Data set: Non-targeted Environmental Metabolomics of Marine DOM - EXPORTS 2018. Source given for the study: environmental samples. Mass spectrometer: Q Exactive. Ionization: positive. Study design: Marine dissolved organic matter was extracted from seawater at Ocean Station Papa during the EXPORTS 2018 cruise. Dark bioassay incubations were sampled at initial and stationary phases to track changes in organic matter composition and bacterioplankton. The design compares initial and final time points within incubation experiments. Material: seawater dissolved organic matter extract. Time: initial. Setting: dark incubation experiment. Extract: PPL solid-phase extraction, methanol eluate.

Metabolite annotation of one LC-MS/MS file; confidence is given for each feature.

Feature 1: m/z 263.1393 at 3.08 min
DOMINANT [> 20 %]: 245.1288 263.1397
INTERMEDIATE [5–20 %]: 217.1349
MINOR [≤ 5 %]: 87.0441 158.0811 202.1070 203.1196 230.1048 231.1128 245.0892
Ion formula C14H19N2O3+; adduct and structure open. Estimated probability 0.97.
Annotated peaks: 87.0441 = C4H7O2+; 158.0811 = C7H12NO3+; 231.1128 = C13H15N2O2+; 245.1288 = C14H17N2O2+; 263.1397 = C14H19N2O3+ precursor

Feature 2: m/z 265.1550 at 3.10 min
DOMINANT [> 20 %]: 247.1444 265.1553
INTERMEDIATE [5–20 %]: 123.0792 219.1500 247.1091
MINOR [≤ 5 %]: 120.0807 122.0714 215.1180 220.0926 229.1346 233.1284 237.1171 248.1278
Ion formula C14H21N2O3+; adduct and structure open. Estimated probability 1.00.
Annotated peaks: 219.1500 = C13H19N2O+; 229.1346 = C14H17N2O+; 247.1444 = C14H19N2O2+; 265.1553 = C14H21N2O3+ precursor

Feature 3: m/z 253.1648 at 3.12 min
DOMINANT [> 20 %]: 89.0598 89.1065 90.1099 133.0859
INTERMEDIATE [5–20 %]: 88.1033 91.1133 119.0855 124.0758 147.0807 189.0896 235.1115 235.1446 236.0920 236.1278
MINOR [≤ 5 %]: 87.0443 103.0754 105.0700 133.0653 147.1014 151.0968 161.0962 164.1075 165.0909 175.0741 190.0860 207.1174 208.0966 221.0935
Ion C11H25O6+, likely [M+H]+ of C11H24O6; structure open. Estimated probability 0.95.
Annotated peaks: 87.0443 = C4H7O2+; 89.0598 = C4H9O2+; 103.0754 = C5H11O2+; 119.0855 = C9H11+; 133.0653 = C9H9O+; 133.0859 = C6H13O3+; 151.0968 = C6H15O4+

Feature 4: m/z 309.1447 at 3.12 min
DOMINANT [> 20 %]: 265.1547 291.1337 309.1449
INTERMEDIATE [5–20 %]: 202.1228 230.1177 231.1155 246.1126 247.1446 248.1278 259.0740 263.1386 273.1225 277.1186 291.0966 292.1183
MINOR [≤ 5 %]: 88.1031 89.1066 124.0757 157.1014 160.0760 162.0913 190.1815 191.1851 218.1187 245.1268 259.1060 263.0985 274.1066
Ion formula C15H21N2O5+; adduct and structure open. Estimated probability 1.00.
Annotated peaks: 89.1066 = C4H13N2+; 124.0757 = C7H10NO+; 157.1014 = C12H13+; 160.0760 = C10H10NO+; 162.0913 = C10H12NO+; 202.1228 = C13H16NO+; 218.1187 = C13H16NO2+; 230.1177 = C14H16NO2+; 246.1126 = C14H16NO3+; 247.1446 = C14H19N2O2+; 248.1278 = C14H18NO3+; 263.1386 = C14H19N2O3+; 265.1547 = C14H21N2O3+; 274.1066 = C15H16NO4+; 277.1186 = C14H17N2O4+; 291.1337 = C15H19N2O4+; 292.1183 = C15H18NO5+; 309.1449 = C15H21N2O5+ precursor

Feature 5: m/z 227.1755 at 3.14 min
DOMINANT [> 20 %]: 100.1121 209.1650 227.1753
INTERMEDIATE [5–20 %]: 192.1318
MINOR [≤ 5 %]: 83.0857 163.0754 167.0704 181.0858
Ion formula C12H23N2O2+; adduct and structure open. Estimated probability 1.00.
Annotated peaks: 83.0857 = C6H11+; 100.1121 = C6H14N+; 209.1650 = C12H21N2O+; 227.1753 = C12H23N2O2+ precursor

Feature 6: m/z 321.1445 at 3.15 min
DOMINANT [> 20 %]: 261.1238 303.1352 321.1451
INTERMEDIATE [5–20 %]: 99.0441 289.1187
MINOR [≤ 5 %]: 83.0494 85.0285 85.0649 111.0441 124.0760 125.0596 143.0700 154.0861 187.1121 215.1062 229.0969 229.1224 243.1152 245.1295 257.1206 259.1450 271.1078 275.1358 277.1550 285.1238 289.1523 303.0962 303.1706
Ion formula C16H21N2O5+; adduct and structure open. Estimated probability 1.00.
Annotated peaks: 83.0494 = C5H7O+; 85.0285 = C4H5O2+; 85.0649 = C5H9O+; 99.0441 = C5H7O2+; 111.0441 = C6H7O2+; 124.0760 = C7H10NO+; 125.0596 = C7H9O2+; 143.0700 = C7H11O3+; 154.0861 = C8H12NO2+; 187.1121 = C13H15O+; 215.1062 = C14H15O2+; 229.0969 = C13H13N2O2+; 229.1224 = C15H17O2+; 245.1295 = C14H17N2O2+; 259.1450 = C15H19N2O2+; 261.1238 = C14H17N2O3+; 271.1078 = C15H15N2O3+; 277.1550 = C15H21N2O3+; 285.1238 = C16H17N2O3+; 289.1187 = C15H17N2O4+; 303.1352 = C16H19N2O4+; 321.1451 = C16H21N2O5+ precursor

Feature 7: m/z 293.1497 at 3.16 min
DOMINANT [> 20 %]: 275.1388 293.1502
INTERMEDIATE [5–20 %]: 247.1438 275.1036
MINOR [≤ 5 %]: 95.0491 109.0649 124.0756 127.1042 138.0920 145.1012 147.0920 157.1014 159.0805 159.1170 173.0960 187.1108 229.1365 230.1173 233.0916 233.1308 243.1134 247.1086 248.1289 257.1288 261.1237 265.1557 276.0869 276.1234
Ion formula C15H21N2O4+; adduct and structure open. Estimated probability 1.00.
Annotated peaks: 95.0491 = C6H7O+; 109.0649 = C7H9O+; 124.0756 = C7H10NO+; 138.0920 = C8H12NO+; 145.1012 = C11H13+; 147.0920 = C9H11N2+; 157.1014 = C12H13+; 159.0805 = C11H11O+; 159.1170 = C12H15+; 173.0960 = C12H13O+; 230.1173 = C14H16NO2+; 233.0916 = C12H13N2O3+; 243.1134 = C14H15N2O2+; 247.1086 = C13H15N2O3+; 247.1438 = C14H19N2O2+; 248.1289 = C14H18NO3+; 257.1288 = C15H17N2O2+; 261.1237 = C14H17N2O3+; 265.1557 = C14H21N2O3+; 275.1388 = C15H19N2O3+; 276.1234 = C15H18NO4+; 293.1502 = C15H21N2O4+ precursor

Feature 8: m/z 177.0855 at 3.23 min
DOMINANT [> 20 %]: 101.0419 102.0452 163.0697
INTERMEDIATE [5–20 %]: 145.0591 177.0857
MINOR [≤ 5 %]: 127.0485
Unknown.

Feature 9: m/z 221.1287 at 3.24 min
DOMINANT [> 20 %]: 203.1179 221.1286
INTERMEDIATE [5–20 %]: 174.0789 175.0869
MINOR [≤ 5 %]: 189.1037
Ion C12H17N2O2+, likely [M+H]+ of C12H16N2O2; structure open. Estimated probability 0.93.
Annotated peaks: 174.0789 = C10H10N2O+•; 175.0869 = C10H11N2O+; 203.1179 = C12H15N2O+; 221.1286 = C12H17N2O2+ precursor

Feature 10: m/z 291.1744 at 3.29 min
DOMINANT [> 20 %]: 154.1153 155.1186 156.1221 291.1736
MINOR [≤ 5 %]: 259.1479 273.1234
Not annotated.

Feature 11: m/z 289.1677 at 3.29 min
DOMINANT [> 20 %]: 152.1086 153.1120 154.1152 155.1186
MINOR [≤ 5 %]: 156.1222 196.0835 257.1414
Unknown.

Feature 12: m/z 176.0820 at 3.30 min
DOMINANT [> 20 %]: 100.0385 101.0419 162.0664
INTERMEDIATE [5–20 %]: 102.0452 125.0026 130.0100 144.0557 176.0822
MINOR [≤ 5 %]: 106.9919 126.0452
Not annotated.

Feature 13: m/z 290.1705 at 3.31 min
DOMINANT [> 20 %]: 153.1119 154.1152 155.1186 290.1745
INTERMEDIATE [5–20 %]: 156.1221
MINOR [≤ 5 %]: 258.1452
Unassigned.

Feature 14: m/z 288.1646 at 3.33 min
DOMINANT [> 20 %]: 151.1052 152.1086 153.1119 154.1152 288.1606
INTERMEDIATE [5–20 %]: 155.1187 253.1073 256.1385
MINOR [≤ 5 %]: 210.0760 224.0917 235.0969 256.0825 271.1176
Unassigned.

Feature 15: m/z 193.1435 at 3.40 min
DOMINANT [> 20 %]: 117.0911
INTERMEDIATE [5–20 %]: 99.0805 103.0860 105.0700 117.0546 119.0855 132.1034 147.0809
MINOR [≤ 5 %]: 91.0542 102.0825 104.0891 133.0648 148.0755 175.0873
Ion C9H21O4+, likely [M+H]+ of C9H20O4; structure open. Estimated probability 0.96.
Annotated peaks: 99.0805 = C6H11O+; 105.0700 = C8H9+; 117.0911 = C6H13O2+

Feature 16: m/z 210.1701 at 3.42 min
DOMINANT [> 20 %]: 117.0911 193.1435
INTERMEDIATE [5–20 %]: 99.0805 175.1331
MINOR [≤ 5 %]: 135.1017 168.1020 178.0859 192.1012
Ion C9H24NO4+, likely [M+NH4]+ of C9H20O4; structure open. Likely class: Organooxygen compounds. Estimated probability 0.99.
Possible structures for C9H20O4 [M+NH4]+ (probability): 1-[2-(2-hydroxypropoxy)propoxy]propan-2-ol, CC(O)COCC(C)OCC(C)O (0.12); 3-[3-(3-hydroxypropoxy)propoxy]propan-1-ol, OCCCOCCCOCCCO (0.08); none of these (0.80)
Annotated peaks: 99.0805 = C6H11O+; 117.0911 = C6H13O2+; 175.1331 = C9H19O3+; 193.1435 = C9H21O4+

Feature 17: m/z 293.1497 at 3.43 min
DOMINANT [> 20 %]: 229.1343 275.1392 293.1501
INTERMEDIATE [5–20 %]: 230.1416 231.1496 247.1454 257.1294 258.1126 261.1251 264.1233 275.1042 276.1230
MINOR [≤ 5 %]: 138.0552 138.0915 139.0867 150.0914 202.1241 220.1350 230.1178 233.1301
Ion formula C15H21N2O4+; adduct and structure open. Estimated probability 1.00.
Annotated peaks: 138.0552 = C7H8NO2+; 138.0915 = C8H12NO+; 139.0867 = C7H11N2O+; 150.0914 = C9H12NO+; 229.1343 = C14H17N2O+; 231.1496 = C14H19N2O+; 257.1294 = C15H17N2O2+; 258.1126 = C15H16NO3+; 264.1233 = C14H18NO4+; 275.1392 = C15H19N2O3+; 276.1230 = C15H18NO4+; 293.1501 = C15H21N2O4+ precursor

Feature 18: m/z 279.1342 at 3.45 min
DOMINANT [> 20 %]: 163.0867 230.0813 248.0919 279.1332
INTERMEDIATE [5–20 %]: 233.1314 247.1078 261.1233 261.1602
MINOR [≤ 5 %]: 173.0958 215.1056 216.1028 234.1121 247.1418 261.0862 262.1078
Ion formula C14H19N2O4+; adduct and structure open. Estimated probability 0.95.
Annotated peaks: 163.0867 = C9H11N2O+; 230.0813 = C13H12NO3+; 247.1078 = C13H15N2O3+; 248.0919 = C13H14NO4+; 261.1233 = C14H17N2O3+; 262.1078 = C14H16NO4+; 279.1332 = C14H19N2O4+ precursor

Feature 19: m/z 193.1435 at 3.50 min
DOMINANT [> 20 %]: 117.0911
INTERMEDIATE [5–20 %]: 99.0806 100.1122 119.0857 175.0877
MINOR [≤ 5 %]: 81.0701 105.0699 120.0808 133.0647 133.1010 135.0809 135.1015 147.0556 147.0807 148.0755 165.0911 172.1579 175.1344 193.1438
Ion C9H21O4+, likely [M+H]+ of C9H20O4; structure open. Estimated probability 0.97.
Annotated peaks: 99.0806 = C6H11O+; 105.0699 = C8H9+; 117.0911 = C6H13O2+; 135.1015 = C6H15O3+; 193.1438 = C9H21O4+ precursor

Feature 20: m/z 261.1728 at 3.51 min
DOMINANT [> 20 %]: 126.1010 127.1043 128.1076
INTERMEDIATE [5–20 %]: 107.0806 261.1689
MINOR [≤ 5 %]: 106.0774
Not annotated.

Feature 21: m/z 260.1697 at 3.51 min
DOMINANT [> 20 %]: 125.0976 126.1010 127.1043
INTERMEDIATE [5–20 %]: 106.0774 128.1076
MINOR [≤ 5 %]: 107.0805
No confident match or formula.

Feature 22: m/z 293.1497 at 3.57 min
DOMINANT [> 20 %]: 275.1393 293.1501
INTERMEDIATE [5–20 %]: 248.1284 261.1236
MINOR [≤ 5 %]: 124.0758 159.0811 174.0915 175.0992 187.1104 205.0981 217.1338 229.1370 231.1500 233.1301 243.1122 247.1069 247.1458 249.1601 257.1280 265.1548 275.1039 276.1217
Ion C15H21N2O4+, likely [M+H]+ of C15H20N2O4; structure open. Estimated probability 0.74.
Possible structures for C15H20N2O4 [M+H]+ (probability): Bripiodionen, CC(C)C1OC(=C2C(=O)C(CC(N)=O)N=C2O)C=CC1C (0.06); Epiderstatin, CC1CC(C)C(O)=NC1=CC(=O)CC1CC(=O)N=C(O)C1 (0.05); none of these (0.89)
Annotated peaks: 124.0758 = C7H10NO+; 174.0915 = C11H12NO+; 175.0992 = C11H13NO+•; 217.1338 = C13H17N2O+; 231.1500 = C14H19N2O+; 248.1284 = C14H18NO3+; 249.1601 = C14H21N2O2+; 257.1280 = C15H17N2O2+; 261.1236 = C14H17N2O3+; 275.1393 = C15H19N2O3+; 293.1501 = C15H21N2O4+ precursor
